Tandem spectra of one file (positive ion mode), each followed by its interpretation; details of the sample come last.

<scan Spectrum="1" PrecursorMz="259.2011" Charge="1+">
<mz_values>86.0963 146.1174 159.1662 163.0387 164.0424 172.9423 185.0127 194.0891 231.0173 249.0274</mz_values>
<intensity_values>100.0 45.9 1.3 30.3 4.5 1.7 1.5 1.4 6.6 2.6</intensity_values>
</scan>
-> Assigned ions: 146.1174 C7H16NO2+, 86.0963 C5H12N+. C13H27N2O3+; most likely C13H26N2O3 as [M+H]+. No structure assigned. Class: Carboxylic acids and derivatives. Confidence 0.99. Retention 5.3 min.
Chance of each structure for C13H26N2O3 [M+H]+: Leu-leu-ome, COC(=O)C(CC(C)C)NC(=O)C(N)CC(C)C 0.18; none of these 0.82

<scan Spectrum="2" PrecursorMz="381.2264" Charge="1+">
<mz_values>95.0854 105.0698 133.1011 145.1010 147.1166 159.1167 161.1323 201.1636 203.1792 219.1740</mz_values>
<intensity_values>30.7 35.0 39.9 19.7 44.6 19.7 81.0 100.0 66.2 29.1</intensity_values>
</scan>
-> Fragments: 201.1636 C15H21+, 161.1323 C12H17+. Level 4: C21H33O6+. Retention 4.9 min.

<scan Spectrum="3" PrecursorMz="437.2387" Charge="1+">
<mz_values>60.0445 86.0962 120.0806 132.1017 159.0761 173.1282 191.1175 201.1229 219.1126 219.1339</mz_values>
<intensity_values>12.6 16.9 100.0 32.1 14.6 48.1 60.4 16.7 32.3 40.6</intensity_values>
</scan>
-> Peaks explained: 219.1339 C9H19N2O4+, 191.1175 C11H15N2O+, 173.1282 C8H17N2O2+, 120.0806 C8H10N+. C21H33N4O6+; most likely C21H32N4O6 as [M+H]+. No structure assigned. Class: Polypeptides. Confidence 1.00. Retention 4.4 min.

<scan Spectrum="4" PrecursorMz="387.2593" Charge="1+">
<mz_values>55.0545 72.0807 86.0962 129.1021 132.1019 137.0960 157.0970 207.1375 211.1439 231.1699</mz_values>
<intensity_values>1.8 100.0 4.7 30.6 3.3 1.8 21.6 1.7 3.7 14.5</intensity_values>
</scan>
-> Fragment formulas: 157.0970 C7H13N2O2+, 129.1021 C6H13N2O+, 72.0807 C4H10N+. C18H35N4O5+; most likely C18H34N4O5 as [M+H]+. No structure assigned. Class: Polypeptides. Confidence 0.97. Retention 4.6 min.
Chance of each structure for C18H34N4O5 [M+H]+: CCC(C)C(NC(=O)C(NC(=O)C(NC(=O)CN)C(C)C)C(C)C)C(=O)O (in silico) 0.08; CC(C)CC(NC(=O)C(NC(=O)C(NC(=O)CN)C(C)C)C(C)C)C(=O)O (in silico) 0.03; none of these 0.89

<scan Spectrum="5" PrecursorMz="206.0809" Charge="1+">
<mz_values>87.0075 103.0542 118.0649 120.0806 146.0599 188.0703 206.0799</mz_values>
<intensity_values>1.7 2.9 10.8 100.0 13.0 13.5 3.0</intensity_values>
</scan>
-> Fragment formulas: 188.0703 C11H10NO2+, 146.0599 C9H8NO+, 120.0806 C8H10N+. Ion formula C11H12NO3+; adduct and structure open. Possibly formed in the source. Confidence 1.00. Retention 4.8 min.

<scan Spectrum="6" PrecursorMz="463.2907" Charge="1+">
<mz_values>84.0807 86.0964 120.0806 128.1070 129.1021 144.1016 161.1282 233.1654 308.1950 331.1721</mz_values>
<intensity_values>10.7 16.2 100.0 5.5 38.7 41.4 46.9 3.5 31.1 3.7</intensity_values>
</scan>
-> Fragments: 161.1282 C7H17N2O2+, 144.1016 C7H14NO2+, 120.0806 C8H10N+. C24H39N4O5+; most likely C24H38N4O5 as [M+H]+. No structure assigned. Class: Polypeptides. Confidence 1.00. Retention 5.6 min.
Chance of each structure for C24H38N4O5 [M+H]+: COC(=O)C(CCCCN)NC(=O)C(Cc1ccccc1)NC(=O)C(CC(C)C)NC(C)=O (in silico) 0.14; CCC(C)C(NC(C)=O)C(=O)NC(Cc1ccccc1)C(=O)NC(CCCCN)C(=O)OC (in silico) 0.05; none of these 0.81

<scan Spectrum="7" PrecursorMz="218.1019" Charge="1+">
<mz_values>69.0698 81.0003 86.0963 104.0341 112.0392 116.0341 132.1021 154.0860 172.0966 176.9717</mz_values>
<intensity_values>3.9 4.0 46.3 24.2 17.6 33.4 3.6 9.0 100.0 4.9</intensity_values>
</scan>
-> Peaks explained: 172.0966 C8H14NO3+, 154.0860 C8H12NO2+, 116.0341 C4H6NO3+, 112.0392 C5H6NO2+, 104.0341 C3H6NO3+, 86.0963 C5H12N+. C9H16NO5+; most likely C9H15NO5 as [M+H]+. No structure assigned. Class: Carboxylic acids and derivatives. Confidence 0.99. Retention 4.4 min.
Chance of each structure for C9H15NO5 [M+H]+: 2-[(2-carboxyacetyl)amino]-4-methylpentanoic acid, CC(C)CC(NC(=O)CC(=O)O)C(=O)O (in silico) 0.20; none of these 0.80

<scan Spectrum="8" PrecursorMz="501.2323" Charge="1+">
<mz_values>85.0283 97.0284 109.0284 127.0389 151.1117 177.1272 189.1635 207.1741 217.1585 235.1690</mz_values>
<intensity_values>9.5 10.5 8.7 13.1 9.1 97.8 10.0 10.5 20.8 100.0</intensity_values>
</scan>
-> Main product ions: 235.1690 C15H23O2+, 217.1585 C15H21O+, 177.1272 C12H17O+. Ion formula C24H37O11+; adduct and structure open. Confidence 0.97. Retention 5.7 min.

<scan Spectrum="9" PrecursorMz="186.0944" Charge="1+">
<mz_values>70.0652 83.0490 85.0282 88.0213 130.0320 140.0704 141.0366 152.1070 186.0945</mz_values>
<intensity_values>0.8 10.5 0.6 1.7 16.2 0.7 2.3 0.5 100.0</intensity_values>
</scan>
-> Assigned ions: 141.0366 C7H9OS+, 130.0320 C5H8NOS+, 88.0213 C3H6NS+, 83.0490 C5H7O+. Ion formula C9H16NOS+; adduct and structure open. Confidence 1.00. Retention 5.2 min.

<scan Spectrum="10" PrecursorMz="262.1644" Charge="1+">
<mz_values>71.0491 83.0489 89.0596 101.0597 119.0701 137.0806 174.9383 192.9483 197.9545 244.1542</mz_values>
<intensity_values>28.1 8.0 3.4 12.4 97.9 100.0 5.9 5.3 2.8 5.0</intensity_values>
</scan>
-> Assigned ions: 244.1542 C12H22NO4+, 137.0806 C5H13O4+, 119.0701 C5H11O3+, 101.0597 C5H9O2+, 83.0489 C5H7O+, 71.0491 C4H7O+. Best ion formula, uncertain: C12H24NO5+. Confidence 0.83. Retention 5.3 min.

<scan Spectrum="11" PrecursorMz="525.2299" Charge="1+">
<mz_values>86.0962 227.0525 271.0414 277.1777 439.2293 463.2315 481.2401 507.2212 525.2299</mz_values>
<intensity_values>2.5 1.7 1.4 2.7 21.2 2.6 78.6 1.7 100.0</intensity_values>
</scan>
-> Assigned ions: 481.2401 C23H38NaO9+, 439.2293 C21H36NaO8+. C24H38NaO11+; most likely C24H38O11 as [M+Na]+. No structure assigned. Confidence 0.90. Retention 5.8 min.

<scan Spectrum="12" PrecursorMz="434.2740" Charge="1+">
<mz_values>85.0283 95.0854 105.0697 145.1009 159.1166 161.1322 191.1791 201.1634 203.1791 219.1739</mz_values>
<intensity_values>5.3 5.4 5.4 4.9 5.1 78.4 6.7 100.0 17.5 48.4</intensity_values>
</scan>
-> Fragments: 219.1739 C15H23O+, 203.1791 C15H23+, 201.1634 C15H21+, 161.1322 C12H17+. C21H40NO8+; most likely C21H36O8 as [M+NH4]+. No structure assigned. Class: Prenol lipids. Confidence 0.99. Retention 4.9 min.

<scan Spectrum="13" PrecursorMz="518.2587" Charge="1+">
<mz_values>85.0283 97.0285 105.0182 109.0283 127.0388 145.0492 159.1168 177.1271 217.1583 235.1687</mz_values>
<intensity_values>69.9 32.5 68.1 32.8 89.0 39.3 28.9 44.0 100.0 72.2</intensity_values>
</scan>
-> Fragment formulas: 217.1583 C15H21O+, 127.0388 C6H7O3+. C24H40NO11+; most likely C24H36O11 as [M+NH4]+. No structure assigned. Class: Prenol lipids. Confidence 0.96. Retention 6.0 min.

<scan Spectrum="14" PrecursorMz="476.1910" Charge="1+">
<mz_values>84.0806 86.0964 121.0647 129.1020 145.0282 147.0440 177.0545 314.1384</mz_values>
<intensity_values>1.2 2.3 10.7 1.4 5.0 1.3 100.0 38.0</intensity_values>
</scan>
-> C24H30NO9+; most likely C24H29NO9 as [M+H]+. No structure assigned. Class: Organooxygen compounds. Confidence 1.00. Retention 5.1 min.
Chance of each structure for C24H29NO9 [M+H]+: COc1cc(C=CC(=O)NCCc2ccc(O)cc2)ccc1OC1OC(CO)C(O)C(O)C1O 0.47; N-feruloyl tyramine-4-O-glucoside, COc1cc(C=CC(=O)NCCc2ccc(OC3OC(CO)C(O)C(O)C3O)cc2)ccc1O 0.30; none of these 0.23

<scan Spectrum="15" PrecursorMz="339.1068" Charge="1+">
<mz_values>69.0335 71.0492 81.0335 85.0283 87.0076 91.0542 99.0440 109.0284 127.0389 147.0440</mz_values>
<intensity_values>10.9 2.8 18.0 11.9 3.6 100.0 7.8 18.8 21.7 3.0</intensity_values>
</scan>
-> Fragments: 127.0389 C6H7O3+, 109.0284 C6H5O2+, 91.0542 C7H7+, 85.0283 C4H5O2+, 81.0335 C5H5O+, 69.0335 C4H5O+. Ion formula C16H19O8+; adduct and structure open. Confidence 1.00. Retention 4.9 min.

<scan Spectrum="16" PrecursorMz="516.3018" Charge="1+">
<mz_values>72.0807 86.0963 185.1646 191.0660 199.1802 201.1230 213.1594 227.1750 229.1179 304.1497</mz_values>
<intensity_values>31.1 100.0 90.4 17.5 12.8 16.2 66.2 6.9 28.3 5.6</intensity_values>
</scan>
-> Fragments: 185.1646 C10H21N2O+, 86.0963 C5H12N+. C23H42N5O8+; most likely C23H41N5O8 as [M+H]+. No structure assigned. Class: Polypeptides. Confidence 1.00. Retention 4.2 min.

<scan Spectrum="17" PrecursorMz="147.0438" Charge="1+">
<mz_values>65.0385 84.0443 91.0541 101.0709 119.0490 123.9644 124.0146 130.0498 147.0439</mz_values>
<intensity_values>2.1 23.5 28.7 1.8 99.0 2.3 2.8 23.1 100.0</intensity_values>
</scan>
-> Main product ions: 119.0490 C8H7O+, 91.0541 C7H7+. Ion formula C9H7O2+; adduct and structure open. Confidence 1.00. Retention 4.7 min.

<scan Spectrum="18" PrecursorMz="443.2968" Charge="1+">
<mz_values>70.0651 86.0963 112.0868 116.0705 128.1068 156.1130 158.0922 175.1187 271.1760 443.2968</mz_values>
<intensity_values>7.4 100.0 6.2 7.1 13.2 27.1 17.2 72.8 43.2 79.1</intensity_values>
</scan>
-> Main product ions: 271.1760 C12H23N4O3+, 175.1187 C6H15N4O2+, 156.1130 C7H14N3O+, 86.0963 C5H12N+. C20H39N6O5+; most likely C20H38N6O5 as [M+H]+. No structure assigned. Confidence 0.99. Retention 4.4 min.
Chance of each structure for C20H38N6O5 [M+H]+: Leupeptin acid, CC(=O)NC(CC(C)C)C(=O)NC(CC(C)C)C(=O)NC(CCCN=C(N)N)C(=O)O 0.30; none of these 0.70

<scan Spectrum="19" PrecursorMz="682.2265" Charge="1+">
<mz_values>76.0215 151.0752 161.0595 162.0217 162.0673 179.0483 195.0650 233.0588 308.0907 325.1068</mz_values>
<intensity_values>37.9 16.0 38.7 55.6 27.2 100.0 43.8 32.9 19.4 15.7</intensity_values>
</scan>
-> Assigned ions: 195.0650 C10H11O4+, 162.0217 C5H8NO3S+, 161.0595 C10H9O2+, 151.0752 C9H11O2+, 76.0215 C2H6NS+. Ion formula C30H40N3O13S+; adduct and structure open. Class: Carboxylic acids and derivatives. Confidence 0.93. Retention 5.0 min.

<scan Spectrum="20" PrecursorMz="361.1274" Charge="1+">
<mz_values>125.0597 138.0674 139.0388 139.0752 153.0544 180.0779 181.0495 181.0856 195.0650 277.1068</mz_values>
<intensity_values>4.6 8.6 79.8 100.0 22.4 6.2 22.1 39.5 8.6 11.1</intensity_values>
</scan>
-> Assigned ions: 139.0752 C8H11O2+, 139.0388 C7H7O3+. C19H21O7+; most likely C19H20O7 as [M+H]+. No structure assigned. Confidence 0.99. Retention 5.9 min.

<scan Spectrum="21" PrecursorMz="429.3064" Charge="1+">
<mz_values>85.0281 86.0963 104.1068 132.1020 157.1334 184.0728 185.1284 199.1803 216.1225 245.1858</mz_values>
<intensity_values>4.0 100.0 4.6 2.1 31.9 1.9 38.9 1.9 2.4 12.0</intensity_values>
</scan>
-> Fragment formulas: 245.1858 C12H25N2O3+, 185.1284 C9H17N2O2+, 157.1334 C8H17N2O+, 104.1068 C5H14NO+, 86.0963 C5H12N+. C21H41N4O5+; most likely C21H40N4O5 as [M+H]+. No structure assigned. Class: Polypeptides. Confidence 0.96. Retention 5.6 min.

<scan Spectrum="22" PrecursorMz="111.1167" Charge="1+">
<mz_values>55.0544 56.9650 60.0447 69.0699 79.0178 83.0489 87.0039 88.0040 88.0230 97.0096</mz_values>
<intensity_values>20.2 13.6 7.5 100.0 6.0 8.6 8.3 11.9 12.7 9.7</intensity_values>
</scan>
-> Ion formula C8H15+; adduct and structure open. Confidence 1.00. Retention 4.2 min.

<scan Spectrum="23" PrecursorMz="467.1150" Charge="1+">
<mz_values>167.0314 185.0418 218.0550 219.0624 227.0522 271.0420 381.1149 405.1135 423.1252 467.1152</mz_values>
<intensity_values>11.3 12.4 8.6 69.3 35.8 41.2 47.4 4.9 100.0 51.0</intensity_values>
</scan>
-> Fragment formulas: 423.1252 C18H24NaO10+, 219.0624 C10H12NaO4+. C19H24NaO12+; most likely C19H24O12 as [M+Na]+. No structure assigned. Class: Organooxygen compounds. Confidence 0.96. Retention 4.5 min.

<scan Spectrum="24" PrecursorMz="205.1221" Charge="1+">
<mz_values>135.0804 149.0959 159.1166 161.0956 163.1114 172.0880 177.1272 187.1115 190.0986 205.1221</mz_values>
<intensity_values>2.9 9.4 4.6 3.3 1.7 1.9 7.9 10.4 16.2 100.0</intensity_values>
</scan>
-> Main product ions: 187.1115 C13H15O+, 149.0959 C10H13O+. Ion formula C13H17O2+; adduct and structure open. Confidence 1.00. Retention 5.1 min.

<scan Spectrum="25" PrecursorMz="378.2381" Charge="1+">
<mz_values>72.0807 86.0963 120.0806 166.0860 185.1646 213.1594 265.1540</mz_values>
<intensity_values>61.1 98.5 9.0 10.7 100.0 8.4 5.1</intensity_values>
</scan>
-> C20H32N3O4+; most likely C20H31N3O4 as [M+H]+. No structure assigned. Class: Polypeptides. Confidence 0.99. Retention 5.2 min.
Chance of each structure for C20H31N3O4 [M+H]+: Ile-Val-Phe, CCC(C)C(N)C(=O)NC(C(=O)NC(Cc1ccccc1)C(=O)O)C(C)C 0.44; Leu-Val-Phe, CC(C)CC(N)C(=O)NC(C(=O)NC(Cc1ccccc1)C(=O)O)C(C)C 0.04; Val-Ile-Phe, CCC(C)C(NC(=O)C(N)C(C)C)C(=O)NC(Cc1ccccc1)C(=O)O 0.03; none of these 0.49

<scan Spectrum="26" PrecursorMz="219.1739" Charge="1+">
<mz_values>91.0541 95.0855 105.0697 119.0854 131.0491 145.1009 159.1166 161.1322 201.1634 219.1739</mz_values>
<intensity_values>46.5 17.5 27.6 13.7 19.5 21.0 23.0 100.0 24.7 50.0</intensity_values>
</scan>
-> Main product ions: 161.1322 C12H17+, 91.0541 C7H7+. Ion formula C15H23O+; adduct and structure open. Confidence 1.00. Retention 4.9 min.

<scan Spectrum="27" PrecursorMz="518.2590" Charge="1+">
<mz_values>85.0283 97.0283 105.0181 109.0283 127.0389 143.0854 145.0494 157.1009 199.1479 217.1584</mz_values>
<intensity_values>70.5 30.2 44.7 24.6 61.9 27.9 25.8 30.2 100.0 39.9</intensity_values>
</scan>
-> Fragments: 199.1479 C15H19+, 127.0389 C6H7O3+, 105.0181 C3H5O4+, 85.0283 C4H5O2+. C24H40NO11+; most likely C24H36O11 as [M+NH4]+. No structure assigned. Class: Prenol lipids. Confidence 0.99. Retention 4.8 min.

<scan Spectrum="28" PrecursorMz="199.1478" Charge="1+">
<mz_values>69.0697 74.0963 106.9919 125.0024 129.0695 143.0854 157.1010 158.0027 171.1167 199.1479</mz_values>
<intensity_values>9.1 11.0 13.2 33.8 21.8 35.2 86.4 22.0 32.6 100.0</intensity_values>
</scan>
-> Assigned ions: 171.1167 C13H15+, 157.1010 C12H13+, 143.0854 C11H11+, 129.0695 C10H9+. Ion formula C15H19+; adduct and structure open. Confidence 0.95. Retention 4.2 min.

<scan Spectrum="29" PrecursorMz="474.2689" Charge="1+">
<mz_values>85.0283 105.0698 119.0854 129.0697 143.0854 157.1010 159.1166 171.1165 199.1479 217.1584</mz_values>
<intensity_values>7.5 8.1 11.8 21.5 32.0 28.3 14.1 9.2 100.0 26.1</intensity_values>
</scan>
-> Fragment formulas: 199.1479 C15H19+, 157.1010 C12H13+, 143.0854 C11H11+. C23H40NO9+; most likely C23H36O9 as [M+NH4]+. No structure assigned. Class: Prenol lipids. Confidence 0.99. Retention 5.7 min.

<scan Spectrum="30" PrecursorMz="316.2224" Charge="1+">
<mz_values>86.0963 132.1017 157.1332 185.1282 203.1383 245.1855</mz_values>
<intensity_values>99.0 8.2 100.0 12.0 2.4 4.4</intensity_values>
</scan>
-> Main product ions: 185.1282 C9H17N2O2+, 157.1332 C8H17N2O+, 86.0963 C5H12N+. C15H30N3O4+; most likely C15H29N3O4 as [M+H]+. No structure assigned. Confidence 0.99. Retention 4.6 min.
Chance of each structure for C15H29N3O4 [M+H]+: Ala-Ile-Ile, CCC(C)C(NC(=O)C(NC(=O)C(C)N)C(C)CC)C(=O)O 0.08; Ala-Ile-Leu, CCC(C)C(NC(=O)C(C)N)C(=O)NC(CC(C)C)C(=O)O 0.06; Ala-Leu-Ile, CCC(C)C(NC(=O)C(CC(C)C)NC(=O)C(C)N)C(=O)O 0.05; Ala-Leu-Leu, CC(C)CC(NC(=O)C(CC(C)C)NC(=O)C(C)N)C(=O)O 0.03; none of these 0.78

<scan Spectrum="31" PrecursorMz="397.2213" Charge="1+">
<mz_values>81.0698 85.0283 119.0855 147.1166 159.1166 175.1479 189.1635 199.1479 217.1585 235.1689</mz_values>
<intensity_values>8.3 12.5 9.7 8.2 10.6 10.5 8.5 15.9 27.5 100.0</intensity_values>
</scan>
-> Main product ions: 235.1689 C15H23O2+, 217.1585 C15H21O+, 199.1479 C15H19+, 85.0283 C4H5O2+. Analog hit: a known compound | CC1=C2CC(=O)C(C)C2CC(O)(C(C)(C)O)C(OC2OC(CO)C(O)C(O)C2O)C1 | [M+H]+ | delta -34.0055 | -H2O2. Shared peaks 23, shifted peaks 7. Ion C21H33O7+, neutral C21H32O7. The scaffold is a hypothesis. Retention 5.8 min.

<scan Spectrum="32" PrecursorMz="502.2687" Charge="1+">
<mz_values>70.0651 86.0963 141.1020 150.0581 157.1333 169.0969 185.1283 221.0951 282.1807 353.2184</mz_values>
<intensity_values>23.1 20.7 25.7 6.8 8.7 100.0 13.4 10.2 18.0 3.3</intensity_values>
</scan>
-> Peaks explained: 282.1807 C14H24N3O3+, 185.1283 C9H17N2O2+, 169.0969 C8H13N2O2+, 141.1020 C7H13N2O+, 86.0963 C5H12N+, 70.0651 C4H8N+. C22H40N5O6S+; most likely C22H39N5O6S as [M+H]+. No structure assigned. Class: Polypeptides. Confidence 1.00. Retention 4.4 min.
Chance of each structure for C22H39N5O6S [M+H]+: CSCCC(NC(=O)C(C)NC(=O)C(CC(C)C)NC(=O)C(C)NC(=O)C1CCCN1)C(=O)O (in silico) 0.15; none of these 0.85

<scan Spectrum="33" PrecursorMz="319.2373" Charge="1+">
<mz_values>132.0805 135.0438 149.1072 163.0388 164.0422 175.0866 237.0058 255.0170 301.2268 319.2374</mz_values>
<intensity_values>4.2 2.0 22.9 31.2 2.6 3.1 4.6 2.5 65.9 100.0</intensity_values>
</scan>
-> Main product ions: 301.2268 C19H29N2O+, 149.1072 C9H13N2+. C19H31N2O2+; most likely C19H30N2O2 as [M+H]+. No structure assigned. Class: Pyridines and derivatives. Confidence 0.99. Retention 5.5 min.

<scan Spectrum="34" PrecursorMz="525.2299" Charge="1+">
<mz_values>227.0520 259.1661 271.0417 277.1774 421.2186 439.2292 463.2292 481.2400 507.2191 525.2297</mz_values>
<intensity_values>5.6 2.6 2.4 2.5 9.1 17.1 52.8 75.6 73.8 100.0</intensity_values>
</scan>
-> Fragments: 507.2191 C24H36NaO10+, 481.2400 C23H38NaO9+, 463.2292 C23H36NaO8+, 439.2292 C21H36NaO8+, 421.2186 C21H34NaO7+, 227.0520 C8H12NaO6+. C24H38NaO11+; most likely C24H38O11 as [M+Na]+. No structure assigned. Confidence 0.95. Retention 5.4 min.

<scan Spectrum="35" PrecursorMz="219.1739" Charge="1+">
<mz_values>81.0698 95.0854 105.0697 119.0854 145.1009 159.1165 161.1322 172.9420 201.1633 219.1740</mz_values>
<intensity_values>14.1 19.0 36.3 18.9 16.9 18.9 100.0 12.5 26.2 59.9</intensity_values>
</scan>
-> Fragments: 201.1633 C15H21+, 161.1322 C12H17+, 105.0697 C8H9+, 95.0854 C7H11+. Ion formula C15H23O+; adduct and structure open. Confidence 1.00. Retention 5.4 min.

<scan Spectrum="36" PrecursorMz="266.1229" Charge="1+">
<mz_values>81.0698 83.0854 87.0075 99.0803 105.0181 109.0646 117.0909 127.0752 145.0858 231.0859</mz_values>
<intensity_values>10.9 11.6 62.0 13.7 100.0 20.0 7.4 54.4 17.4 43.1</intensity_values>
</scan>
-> Peaks explained: 105.0181 C3H5O4+, 87.0075 C3H3O3+. Ion formula C10H20NO7+; adduct and structure open. Confidence 1.00. Retention 4.7 min.

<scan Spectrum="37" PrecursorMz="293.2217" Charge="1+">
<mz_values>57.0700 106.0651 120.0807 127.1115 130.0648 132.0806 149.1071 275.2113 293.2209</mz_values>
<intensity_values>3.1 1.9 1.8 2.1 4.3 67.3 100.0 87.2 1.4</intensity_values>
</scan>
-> Main product ions: 275.2113 C17H27N2O+, 149.1071 C9H13N2+, 132.0806 C9H10N+. C17H29N2O2+; most likely C17H28N2O2 as [M+H]+. No structure assigned. Class: Pyridines and derivatives. Confidence 0.98. Retention 5.9 min.
Chance of each structure for C17H28N2O2 [M+H]+: CCCCCCCC(=O)NCCCC(O)c1cccnc1 (in silico) 0.20; none of these 0.80

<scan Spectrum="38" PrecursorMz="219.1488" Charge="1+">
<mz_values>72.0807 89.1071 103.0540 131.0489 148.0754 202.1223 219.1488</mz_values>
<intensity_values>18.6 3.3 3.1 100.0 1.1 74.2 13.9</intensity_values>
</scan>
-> Fragment formulas: 202.1223 C13H16NO+, 131.0489 C9H7O+. Ion formula C13H19N2O+; adduct and structure open. Class: Cinnamic acids and derivatives. Possibly formed in the source. Confidence 1.00. Retention 4.4 min.

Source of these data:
Organism or sample type: Nicotiana benthamiana
Instrument: Q Exactive
Study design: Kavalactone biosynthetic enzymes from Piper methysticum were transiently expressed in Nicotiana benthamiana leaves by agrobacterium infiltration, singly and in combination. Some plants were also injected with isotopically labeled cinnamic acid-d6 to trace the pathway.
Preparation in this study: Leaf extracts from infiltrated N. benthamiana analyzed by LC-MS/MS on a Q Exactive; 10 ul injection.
Treatment: no labeled substrate
Material: leaf
Genotype: empty vector
Study: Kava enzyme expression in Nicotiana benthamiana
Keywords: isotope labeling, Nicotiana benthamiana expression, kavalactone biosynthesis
